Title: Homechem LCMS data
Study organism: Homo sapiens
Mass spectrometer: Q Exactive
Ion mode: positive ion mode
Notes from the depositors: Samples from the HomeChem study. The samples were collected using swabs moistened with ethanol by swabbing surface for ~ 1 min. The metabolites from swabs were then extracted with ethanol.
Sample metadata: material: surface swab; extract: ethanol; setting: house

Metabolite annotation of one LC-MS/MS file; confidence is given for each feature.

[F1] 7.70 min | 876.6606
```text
83.0856 : 5 (C6H11+)
85.1012 : 17 (C6H13+)
87.0441 : 15 (C4H7O2+)
89.0597 : 100 (C4H9O2+)
97.1012 : 7 (C7H13+)
111.1167 : 4
117.0909 : 9 (C6H13O2+)
133.0858 : 43 (C6H13O3+)
177.1119 : 13 (C8H17O4+)
876.6614 : 4 (C44H94NO15+ precursor)
```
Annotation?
C44H94NO15+; most likely C44H90O15 as [M+NH4]+. No structure assigned. Likely class: Organooxygen compounds.
Ranked candidates for C44H90O15 [M+NH4]+: CCCCCCCCCCCCCCCCOCCOCCOCCOCCOCCOCCOCCOCCOCCOCCOCCOCCOCCOCCO (43%); something else (57%)

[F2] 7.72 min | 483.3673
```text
81.0699 : 27 (C6H9+)
83.0856 : 40 (C6H11+)
85.1012 : 21 (C6H13+)
95.0854 : 32 (C7H11+)
97.1011 : 97 (C7H13+)
107.0854 : 22 (C8H11+)
125.0960 : 86 (C8H13O+)
189.1119 : 46 (C9H17O4+)
227.1276 : 21 (C12H19O4+)
483.3673 : 100 (C28H51O6+ precursor)
```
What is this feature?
Best ion formula, uncertain: C28H51O6+. Another ion of the same compound would help confirm this.

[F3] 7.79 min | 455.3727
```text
79.0543 : 35 (C6H7+)
81.0700 : 35 (C6H9+)
83.0855 : 38 (C6H11+)
85.1011 : 22 (C6H13+)
95.0854 : 41 (C7H11+)
97.1011 : 66 (C7H13+)
107.0854 : 24 (C8H11+)
109.1010 : 21 (C8H13+)
125.0959 : 53 (C8H13O+)
455.3736 : 100 (C27H51O5+ precursor)
```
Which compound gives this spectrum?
Best ion formula, uncertain: C27H51O5+. Another ion of the same compound would help confirm this.

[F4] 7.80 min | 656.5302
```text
83.0856 : 5 (C6H11+)
85.1012 : 19 (C6H13+)
87.0440 : 7 (C4H7O2+)
89.0597 : 100
97.1011 : 7 (C7H13+)
117.0908 : 5 (C6H13O2+)
133.0857 : 43
177.1119 : 12
313.3096 : 4 (C20H41O2+)
639.5034 : 6 (C34H71O10+)
```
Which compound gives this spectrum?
Composition C34H74NO10+; not identified further. Likely class: Organooxygen compounds.

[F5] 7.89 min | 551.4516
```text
83.0855 : 5 (C6H11+)
85.1012 : 18 (C6H13+)
87.0440 : 4
89.0597 : 100
97.1012 : 5 (C7H13+)
111.1167 : 3
117.0908 : 3
133.0858 : 35
177.1120 : 8
```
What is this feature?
Composition C30H63O8+; not identified further. Likely class: Organooxygen compounds.

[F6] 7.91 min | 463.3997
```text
83.0856 : 3
85.1012 : 19 (C6H13+)
89.0597 : 100
97.1011 : 5 (C7H13+)
133.0858 : 33
177.1119 : 5
239.1488 : 7 (C10H23O6+)
```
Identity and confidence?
Composition C26H55O6+; not identified further. Likely class: Organooxygen compounds.

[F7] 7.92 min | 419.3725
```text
83.0855 : 3
85.1011 : 18 (C6H13+)
89.0596 : 100
97.1010 : 4 (C7H13+)
107.0701 : 6 (C4H11O3+)
133.0857 : 34
151.0963 : 6 (C6H15O4+)
177.1119 : 6
195.1224 : 16 (C8H19O5+)
419.3722 : 5 (C24H51O5+ precursor)
```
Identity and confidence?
Composition C24H51O5+; not identified further. Likely class: Organooxygen compounds.

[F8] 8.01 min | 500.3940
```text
81.0699 : 45 (C6H9+)
101.0596 : 23 (C5H9O2+)
129.0547 : 11 (C6H9O3+)
149.0959 : 31 (C10H13O+)
163.1115 : 19 (C11H15O+)
167.1065 : 71 (C10H15O2+)
191.1064 : 30 (C12H15O2+)
209.1169 : 100 (C12H17O3+)
227.1271 : 16 (C12H19O4+)
465.3569 : 25 (C28H49O5+)
```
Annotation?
Composition C28H54NO6+; not identified further.

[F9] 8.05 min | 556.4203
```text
81.0699 : 20 (C6H9+)
85.1011 : 11 (C6H13+)
95.0853 : 23 (C7H11+)
135.1166 : 39 (C10H15+)
145.1009 : 20 (C11H13+)
163.1114 : 60 (C11H15O+)
227.1275 : 92 (C12H19O4+)
283.1539 : 36 (C15H23O5+)
313.2728 : 100 (C19H37O3+)
521.3824 : 95 (C31H53O6+)
```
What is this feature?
C31H58NO7+; most likely C31H54O7 as [M+NH4]+. No structure assigned. Likely class: Glycerolipids.

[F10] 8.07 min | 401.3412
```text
81.0699 : 15 (C6H9+)
95.0854 : 13 (C7H11+)
109.1011 : 7 (C8H13+)
135.1163 : 6 (C10H15+)
159.1162 : 6 (C12H15+)
175.1110 : 7 (C12H15O+)
291.2677 : 59 (C20H35O+)
365.3203 : 7 (C27H41+)
383.3297 : 14 (C27H43O+)
401.3407 : 100 (C27H45O2+ precursor)
```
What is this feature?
C27H45O2+; most likely C27H44O2 as [M+H]+. No structure assigned. Likely class: Steroids and steroid derivatives.
Ranked candidates for C27H44O2 [M+H]+: 7-Oxocholesterol, CC(C)CCCC(C)C1CCC2C3C(=O)C=C4CC(O)CCC4(C)C3CCC12C (37%); CC(C)CCCC(C)C1CCC2C3C(=O)C=C4CCCC(O)C4(C)C3CCC12C (4%); alfacalcidol, C=C1C(=CC=C2CCCC3(C)C2CCC3C(C)CCCC(C)C)CC(O)CC1O (4%); CC(C)CCCC(C)C1CCC2C3C(C=O)=C4CC(O)CCC4(C)C3CCC12C (3%); something else (52%)

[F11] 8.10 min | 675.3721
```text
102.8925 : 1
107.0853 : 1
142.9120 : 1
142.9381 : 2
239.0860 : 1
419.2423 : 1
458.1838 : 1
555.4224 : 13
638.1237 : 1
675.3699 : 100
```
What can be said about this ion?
Not annotated.

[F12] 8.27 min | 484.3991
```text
85.0648 : 55 (C5H9O+)
99.0439 : 100 (C5H7O2+)
101.0595 : 43 (C5H9O2+)
113.0594 : 42 (C6H9O2+)
133.1009 : 75 (C10H13+)
147.1165 : 23 (C11H15+)
157.1010 : 26 (C12H13+)
175.1114 : 65 (C12H15O+)
193.1221 : 61 (C12H17O2+)
211.1328 : 53 (C12H19O3+)
```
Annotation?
Composition C28H54NO5+; not identified further.
